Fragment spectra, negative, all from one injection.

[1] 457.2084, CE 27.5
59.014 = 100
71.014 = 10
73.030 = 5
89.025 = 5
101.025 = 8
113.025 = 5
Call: Ion formula C22H33O10-; adduct and structure open.
Peaks: 59.014: C2H3O2-; 71.014: C3H3O2-; 73.030: C3H5O2-; 89.025: C3H5O3-; 101.025: C4H5O3-; 113.025: C5H5O3-
Possible structures for C21H32O8 [M+HCOO]- (probability): CC(=O)OCC1OC(OC(C)C=CC2C(C)=CC(=O)CC2(C)C)C(O)C(O)C1O: 0.43; CC(=O)OC1C(OC(C)C=CC2C(C)=CC(=O)CC2(C)C)OC(CO)C(O)C1O (in silico): 0.03; none of these: 0.54

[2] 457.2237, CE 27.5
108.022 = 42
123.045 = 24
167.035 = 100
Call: C26H33O7-; most likely C26H34O7 as [M-H]-. No structure assigned.
Peaks: 108.022: C6H4O2-•; 123.045: C7H7O2-; 167.035: C8H7O4-

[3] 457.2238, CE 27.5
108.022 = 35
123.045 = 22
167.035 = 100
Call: C26H33O7-; most likely C26H34O7 as [M-H]-. No structure assigned.
Peaks: 108.022: C6H4O2-•; 123.045: C7H7O2-; 167.035: C8H7O4-

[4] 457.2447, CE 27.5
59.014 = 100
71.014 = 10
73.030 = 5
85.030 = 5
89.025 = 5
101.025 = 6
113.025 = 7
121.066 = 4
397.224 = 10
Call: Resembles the [M+HCOO]- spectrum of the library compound (CC1=CC2C(CC1OC1OC(CO)C(O)C(O)C1O)C(C)CC(=O)C2C(C)C, m/z 443.2287); the precursor differs by +CH2. (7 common, 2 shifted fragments) Likely C22H36O7, observed as [M+HCOO]-. Most simply one more CH2 (methylated form or homolog), position undetermined. The scaffold is a hypothesis. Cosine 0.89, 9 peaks.
Peaks: 59.014: C2H3O2-; 71.014: C3H3O2-; 73.030: C3H5O2-; 85.030: C4H5O2-; 89.025: C3H5O3-; 101.025: C4H5O3-; 113.025: C5H5O3-; 397.224: C21H33O7- (C2H4O2 lost)

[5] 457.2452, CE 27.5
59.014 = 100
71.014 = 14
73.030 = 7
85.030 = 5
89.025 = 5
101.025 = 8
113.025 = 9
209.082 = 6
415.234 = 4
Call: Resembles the [M+HCOO]- spectrum of a known compound (CC1=CC2C(CC1OC1OC(CO)C(O)C(O)C1O)C(C)CC(=O)C2C(C)C, m/z 443.2287); the precursor differs by +CH2. 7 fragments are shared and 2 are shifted. That gives C22H36O7 ([M+HCOO]-). Suggests one more CH2 (methylated form or homolog). Treat the relationship as a lead only. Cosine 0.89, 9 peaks.
Peaks: 59.014: C2H3O2-; 71.014: C3H3O2-; 73.030: C3H5O2-; 85.030: C4H5O2-; 89.025: C3H5O3-; 101.025: C4H5O3-; 113.025: C5H5O3-

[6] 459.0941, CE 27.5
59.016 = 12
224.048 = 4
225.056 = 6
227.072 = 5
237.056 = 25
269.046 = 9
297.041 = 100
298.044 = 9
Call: C22H19O11-; most likely C22H20O11 as [M-H]-. No structure assigned.
Peaks: 225.056: C14H9O3-; 227.072: C14H11O3-; 237.056: C15H9O3-; 269.046: C15H9O5-; 297.041: C16H9O6-

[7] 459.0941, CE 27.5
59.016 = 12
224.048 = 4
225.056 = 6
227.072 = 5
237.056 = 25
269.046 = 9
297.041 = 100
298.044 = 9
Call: C22H19O11-; most likely C22H20O11 as [M-H]-. No structure assigned.
Peaks: 225.056: C14H9O3-; 227.072: C14H11O3-; 237.056: C15H9O3-; 269.046: C15H9O5-; 297.041: C16H9O6-

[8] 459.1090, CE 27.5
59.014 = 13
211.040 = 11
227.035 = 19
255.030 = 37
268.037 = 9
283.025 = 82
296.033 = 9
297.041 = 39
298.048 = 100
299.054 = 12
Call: C26H19O8-; most likely C26H20O8 as [M-H]-. No structure assigned.
Peaks: 59.014: C2H3O2-; 211.040: C13H7O3-; 227.035: C13H7O4-; 297.041: C16H9O6-; 298.048: C16H10O6-•

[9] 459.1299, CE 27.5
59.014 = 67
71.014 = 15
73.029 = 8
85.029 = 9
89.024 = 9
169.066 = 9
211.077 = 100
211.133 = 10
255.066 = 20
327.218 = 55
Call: C23H23O10-; most likely C23H24O10 as [M-H]-. No structure assigned.
Peaks: 59.014: C2H3O2-; 71.014: C3H3O2-; 73.029: C3H5O2-; 85.029: C4H5O2-; 89.024: C3H5O3-; 169.066: C12H9O-; 211.077: C14H11O2-; 255.066: C15H11O4-

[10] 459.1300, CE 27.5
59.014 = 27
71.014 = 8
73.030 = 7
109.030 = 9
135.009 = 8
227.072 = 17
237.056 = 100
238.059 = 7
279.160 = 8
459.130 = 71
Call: C23H23O10-; most likely C23H24O10 as [M-H]-. No structure assigned.
Peaks: 59.014: C2H3O2-; 71.014: C3H3O2-; 73.030: C3H5O2-; 109.030: C6H5O2-; 227.072: C14H11O3-; 237.056: C15H9O3-; 459.130: precursor

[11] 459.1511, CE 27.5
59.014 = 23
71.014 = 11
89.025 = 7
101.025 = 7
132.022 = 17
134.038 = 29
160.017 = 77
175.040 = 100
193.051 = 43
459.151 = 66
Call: C20H27O12-; most likely C20H28O12 as [M-H]-. No structure assigned. Class: Fatty Acyls.
Peaks: 59.014: C2H3O2-; 71.014: C3H3O2-; 89.025: C3H5O3-; 101.025: C4H5O3-; 134.038: C8H6O2-•; 175.040: C10H7O3-; 193.051: C10H9O4-; 459.151: precursor
Possible structures for C20H28O12 [M-H]- (probability): COc1cc(C=CC(=O)OCC2OC(OCC(O)C(O)CO)C(O)C(O)C2O)ccc1O (in silico): 0.19; none of these: 0.81

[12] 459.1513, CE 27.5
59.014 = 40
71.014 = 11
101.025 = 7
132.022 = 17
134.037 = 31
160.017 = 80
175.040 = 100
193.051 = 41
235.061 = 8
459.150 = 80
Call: C20H27O12-; most likely C20H28O12 as [M-H]-. No structure assigned.
Peaks: 59.014: C2H3O2-; 71.014: C3H3O2-; 101.025: C4H5O3-; 134.037: C8H6O2-•; 175.040: C10H7O3-; 193.051: C10H9O4-; 235.061: C12H11O5-; 459.150: precursor
Possible structures for C20H28O12 [M-H]- (probability): COc1cc(C=CC(=O)OCC2OC(OCC(O)C(O)CO)C(O)C(O)C2O)ccc1O (in silico): 0.19; none of these: 0.81

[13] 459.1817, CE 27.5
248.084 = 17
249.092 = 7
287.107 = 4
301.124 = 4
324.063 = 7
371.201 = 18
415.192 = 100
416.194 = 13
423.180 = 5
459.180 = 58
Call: C28H27O6-; most likely C28H28O6 as [M-H]-. No structure assigned.
Peaks: 248.084: C17H12O2-•; 249.092: C17H13O2-; 287.107: C20H15O2-; 301.124: C21H17O2-; 371.201: C26H27O2- (C2O4 lost); 415.192: C27H27O4- (CO2 lost); 459.180: precursor

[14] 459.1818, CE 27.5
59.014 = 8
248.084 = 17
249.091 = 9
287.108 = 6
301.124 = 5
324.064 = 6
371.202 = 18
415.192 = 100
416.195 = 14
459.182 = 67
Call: C28H27O6-; most likely C28H28O6 as [M-H]-. No structure assigned.
Peaks: 59.014: C2H3O2-; 248.084: C17H12O2-•; 249.091: C17H13O2-; 287.108: C20H15O2-; 301.124: C21H17O2-; 371.202: C26H27O2- (C2O4 lost); 415.192: C27H27O4- (CO2 lost); 459.182: precursor

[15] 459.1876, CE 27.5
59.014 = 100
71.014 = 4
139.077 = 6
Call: Ion formula C21H31O11-; adduct and structure open.
Peaks: 59.014: C2H3O2-; 71.014: C3H3O2-; 139.077: C8H11O2-

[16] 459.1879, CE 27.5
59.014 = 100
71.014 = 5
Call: Ion formula C21H31O11-; adduct and structure open.
Peaks: 59.014: C2H3O2-; 71.014: C3H3O2-

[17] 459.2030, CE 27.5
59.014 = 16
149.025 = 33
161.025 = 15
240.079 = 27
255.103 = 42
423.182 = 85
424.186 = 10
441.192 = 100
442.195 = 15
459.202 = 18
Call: C25H31O8-; most likely C25H32O8 as [M-H]-. No structure assigned.
Peaks: 59.014: C2H3O2-; 149.025: C8H5O3-; 161.025: C9H5O3-; 240.079: C15H12O3-•; 255.103: C16H15O3-; 423.182: C25H27O6- (2 H2O lost); 441.192: C25H29O7- (H2O lost); 459.202: precursor

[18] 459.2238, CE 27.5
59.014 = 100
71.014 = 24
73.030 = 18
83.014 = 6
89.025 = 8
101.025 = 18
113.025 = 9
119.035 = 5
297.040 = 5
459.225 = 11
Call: C22H35O10-; most likely C22H36O10 as [M-H]-. No structure assigned.
Peaks: 59.014: C2H3O2-; 71.014: C3H3O2-; 73.030: C3H5O2-; 83.014: C4H3O2-; 89.025: C3H5O3-; 101.025: C4H5O3-; 113.025: C5H5O3-; 119.035: C4H7O4-; 459.225: precursor

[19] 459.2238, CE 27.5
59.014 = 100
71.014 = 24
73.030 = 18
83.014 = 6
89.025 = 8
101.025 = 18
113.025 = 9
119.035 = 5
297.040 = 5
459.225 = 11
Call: C22H35O10-; most likely C22H36O10 as [M-H]-. No structure assigned.
Peaks: 59.014: C2H3O2-; 71.014: C3H3O2-; 73.030: C3H5O2-; 83.014: C4H3O2-; 89.025: C3H5O3-; 101.025: C4H5O3-; 113.025: C5H5O3-; 119.035: C4H7O4-; 459.225: precursor

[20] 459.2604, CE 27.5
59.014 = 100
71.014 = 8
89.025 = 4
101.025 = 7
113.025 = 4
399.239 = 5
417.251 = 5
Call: C23H39O9-; most likely C23H40O9 as [M-H]-. No structure assigned.
Peaks: 59.014: C2H3O2-; 71.014: C3H3O2-; 89.025: C3H5O3-; 101.025: C4H5O3-; 113.025: C5H5O3-; 399.239: C21H35O7- (C2H4O2 lost); 417.251: C21H37O8- (C2H2O lost)

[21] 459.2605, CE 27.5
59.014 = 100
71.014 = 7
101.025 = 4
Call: Ion formula C23H39O9-; adduct and structure open.
Peaks: 59.014: C2H3O2-; 71.014: C3H3O2-; 101.025: C4H5O3-

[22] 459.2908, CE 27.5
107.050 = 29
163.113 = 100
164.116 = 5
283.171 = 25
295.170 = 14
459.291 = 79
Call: C31H39O3-; most likely C31H40O3 as [M-H]-. No structure assigned.
Peaks: 107.050: C7H7O-; 163.113: C11H15O-; 283.171: C19H23O2-; 295.170: C20H23O2-; 459.291: precursor
Possible structures for C31H40O3 [M-H]- (probability): Cc1cc(Cc2cc(C)cc(C(C)(C)C)c2O)c(O)c(Cc2cc(C)cc(C(C)(C)C)c2O)c1: 0.48; CCCCc1cc(C)cc(Cc2cc(C)cc(Cc3cc(C)cc(CCCC)c3O)c2O)c1O: 0.05; none of these: 0.47

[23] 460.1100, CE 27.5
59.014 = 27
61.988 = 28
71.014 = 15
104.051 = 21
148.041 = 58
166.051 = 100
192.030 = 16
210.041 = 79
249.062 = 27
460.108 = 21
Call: Ion formula C18H22NO13-; adduct and structure open.
Peaks: 59.014: C2H3O2-; 71.014: C3H3O2-; 104.051: C7H6N-; 148.041: C8H6NO2-; 166.051: C8H8NO3-; 192.030: C9H6NO4-; 210.041: C9H8NO5-; 249.062: C9H13O8-; 460.108: precursor

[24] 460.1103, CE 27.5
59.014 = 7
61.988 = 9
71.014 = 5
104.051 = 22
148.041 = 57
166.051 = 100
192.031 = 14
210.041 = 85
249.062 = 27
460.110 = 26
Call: Ion formula C18H22NO13-; adduct and structure open.
Peaks: 59.014: C2H3O2-; 71.014: C3H3O2-; 104.051: C7H6N-; 148.041: C8H6NO2-; 166.051: C8H8NO3-; 192.031: C9H6NO4-; 210.041: C9H8NO5-; 249.062: C9H13O8-; 460.110: precursor

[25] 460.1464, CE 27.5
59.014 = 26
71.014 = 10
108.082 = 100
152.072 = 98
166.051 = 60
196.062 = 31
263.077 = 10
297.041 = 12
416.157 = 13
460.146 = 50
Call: Tentative composition C19H26NO12-.
Peaks: 59.014: C2H3O2-; 71.014: C3H3O2-; 108.082: C7H10N-; 152.072: C8H10NO2-; 166.051: C8H8NO3-; 196.062: C9H10NO4-; 263.077: C10H15O8-; 297.041: C16H9O6-; 416.157: C18H26NO10- (CO2 lost); 460.146: precursor

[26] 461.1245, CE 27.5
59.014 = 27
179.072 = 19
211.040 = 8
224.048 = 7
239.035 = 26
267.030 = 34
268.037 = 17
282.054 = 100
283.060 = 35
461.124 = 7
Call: C26H21O8-; most likely C26H22O8 as [M-H]-. No structure assigned. Class: Isoflavonoids.
Peaks: 59.014: C2H3O2-; 179.072: C10H11O3-; 211.040: C13H7O3-; 268.037: C15H8O5-•; 282.054: C16H10O5-•; 461.124: precursor
Possible structures for C26H22O8 [M-H]- (probability): COc1ccc(-c2coc3c4c(ccc3c2=O)OC(c2ccc(O)c(OC)c2)C(CO)O4)cc1: 0.49; none of these: 0.51

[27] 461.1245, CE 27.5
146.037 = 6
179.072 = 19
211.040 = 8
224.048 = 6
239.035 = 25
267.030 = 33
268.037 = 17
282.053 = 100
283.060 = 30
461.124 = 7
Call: C26H21O8-; most likely C26H22O8 as [M-H]-. No structure assigned. Class: Isoflavonoids.
Peaks: 179.072: C10H11O3-; 211.040: C13H7O3-; 268.037: C15H8O5-•; 282.053: C16H10O5-•; 461.124: precursor
Possible structures for C26H22O8 [M-H]- (probability): COc1ccc(-c2coc3c4c(ccc3c2=O)OC(c2ccc(O)c(OC)c2)C(CO)O4)cc1: 0.49; none of these: 0.51

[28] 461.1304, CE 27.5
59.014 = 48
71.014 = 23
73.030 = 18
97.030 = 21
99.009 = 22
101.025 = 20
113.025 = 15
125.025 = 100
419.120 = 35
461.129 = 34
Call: C19H25O13-; most likely C19H26O13 as [M-H]-. No structure assigned.
Peaks: 59.014: C2H3O2-; 71.014: C3H3O2-; 73.030: C3H5O2-; 97.030: C5H5O2-; 99.009: C4H3O3-; 101.025: C4H5O3-; 113.025: C5H5O3-; 125.025: C6H5O3-; 419.120: C17H23O12- (C2H2O lost); 461.129: precursor

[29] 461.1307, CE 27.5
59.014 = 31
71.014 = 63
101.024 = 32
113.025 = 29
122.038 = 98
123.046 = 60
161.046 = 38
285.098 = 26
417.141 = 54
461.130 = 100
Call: C19H25O13-; most likely C19H26O13 as [M-H]-. No structure assigned.
Peaks: 59.014: C2H3O2-; 71.014: C3H3O2-; 101.024: C4H5O3-; 113.025: C5H5O3-; 122.038: C7H6O2-•; 123.046: C7H7O2-; 161.046: C6H9O5-; 285.098: C13H17O7-; 417.141: C18H25O11- (CO2 lost); 461.130: precursor

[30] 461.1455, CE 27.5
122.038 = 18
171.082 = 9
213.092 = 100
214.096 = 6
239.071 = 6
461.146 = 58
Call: C23H25O10-; most likely C23H26O10 as [M-H]-. No structure assigned. Class: Stilbenes.
Peaks: 122.038: C7H6O2-•; 171.082: C12H11O-; 213.092: C14H13O2-; 239.071: C15H11O3-; 461.146: precursor
Possible structures for C23H26O10 [M-H]- (probability): O=C(O)CC(=O)OCC1OC(Oc2cc(O)cc(CCc3ccccc3)c2)C(O)C(O)C1O (in silico): 0.11; none of these: 0.89

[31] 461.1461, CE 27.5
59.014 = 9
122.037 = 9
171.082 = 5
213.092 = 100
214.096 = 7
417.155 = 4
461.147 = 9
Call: C23H25O10-; most likely C23H26O10 as [M-H]-. No structure assigned.
Peaks: 59.014: C2H3O2-; 171.082: C12H11O-; 213.092: C14H13O2-; 461.147: precursor
Possible structures for C23H26O10 [M-H]- (probability): O=C(O)CC(=O)OCC1OC(Oc2cc(O)cc(CCc3ccccc3)c2)C(O)C(O)C1O (in silico): 0.11; none of these: 0.89

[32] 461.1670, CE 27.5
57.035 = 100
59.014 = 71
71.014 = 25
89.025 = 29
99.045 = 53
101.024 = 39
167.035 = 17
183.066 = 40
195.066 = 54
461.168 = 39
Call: Ion formula C20H29O12-; adduct and structure open.
Peaks: 57.035: C3H5O-; 59.014: C2H3O2-; 71.014: C3H3O2-; 89.025: C3H5O3-; 99.045: C5H7O2-; 101.024: C4H5O3-; 167.035: C8H7O4-; 183.066: C9H11O4-; 195.066: C10H11O4-; 461.168: precursor

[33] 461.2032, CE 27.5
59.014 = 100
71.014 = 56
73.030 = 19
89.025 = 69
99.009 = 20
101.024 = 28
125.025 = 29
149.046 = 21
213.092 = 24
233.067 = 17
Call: C21H33O11-; most likely C21H34O11 as [M-H]-. No structure assigned.
Peaks: 59.014: C2H3O2-; 71.014: C3H3O2-; 73.030: C3H5O2-; 89.025: C3H5O3-; 99.009: C4H3O3-; 101.024: C4H5O3-; 125.025: C6H5O3-; 149.046: C5H9O5-; 213.092: C14H13O2-; 233.067: C9H13O7-

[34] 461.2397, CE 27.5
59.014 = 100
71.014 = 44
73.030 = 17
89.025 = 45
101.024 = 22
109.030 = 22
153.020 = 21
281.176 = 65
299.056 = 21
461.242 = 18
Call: C22H37O10-; most likely C22H38O10 as [M-H]-. No structure assigned.
Peaks: 59.014: C2H3O2-; 71.014: C3H3O2-; 73.030: C3H5O2-; 89.025: C3H5O3-; 101.024: C4H5O3-; 109.030: C6H5O2-; 153.020: C7H5O4-; 281.176: C16H25O4-; 461.242: precursor

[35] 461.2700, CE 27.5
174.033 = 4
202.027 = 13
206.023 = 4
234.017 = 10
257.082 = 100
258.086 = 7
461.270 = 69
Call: Level 4: C30H38O4 | [M-H]-.
Peaks: 202.027: C11H6O4-•; 257.082: C15H13O4-; 461.270: precursor

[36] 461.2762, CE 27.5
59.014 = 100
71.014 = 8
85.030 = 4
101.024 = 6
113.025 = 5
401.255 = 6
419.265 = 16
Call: Tentative composition C23H41O9-.
Peaks: 59.014: C2H3O2-; 71.014: C3H3O2-; 85.030: C4H5O2-; 101.024: C4H5O3-; 113.025: C5H5O3-; 401.255: C21H37O7- (C2H4O2 lost); 419.265: C21H39O8- (C2H2O lost)

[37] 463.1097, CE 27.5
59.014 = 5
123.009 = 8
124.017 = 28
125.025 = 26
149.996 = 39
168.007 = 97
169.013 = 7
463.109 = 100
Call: C18H23O14-; most likely C18H24O14 as [M-H]-. No structure assigned.
Peaks: 59.014: C2H3O2-; 124.017: C6H4O3-•; 125.025: C6H5O3-; 168.007: C7H4O5-•; 463.109: precursor

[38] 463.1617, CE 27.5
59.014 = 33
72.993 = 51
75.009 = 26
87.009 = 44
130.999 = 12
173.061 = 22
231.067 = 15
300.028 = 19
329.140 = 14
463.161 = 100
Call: C23H27O10-; most likely C23H28O10 as [M-H]-. No structure assigned.
Peaks: 59.014: C2H3O2-; 72.993: C2HO3-; 75.009: C2H3O3-; 87.009: C3H3O3-; 130.999: C4H3O5-; 173.061: C11H9O2-; 231.067: C13H11O4-; 300.028: C15H8O7-•; 329.140: C19H21O5-; 463.161: precursor

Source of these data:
Study organism: Amorpha fruticosa
Instrument: Q Exactive
Dataset: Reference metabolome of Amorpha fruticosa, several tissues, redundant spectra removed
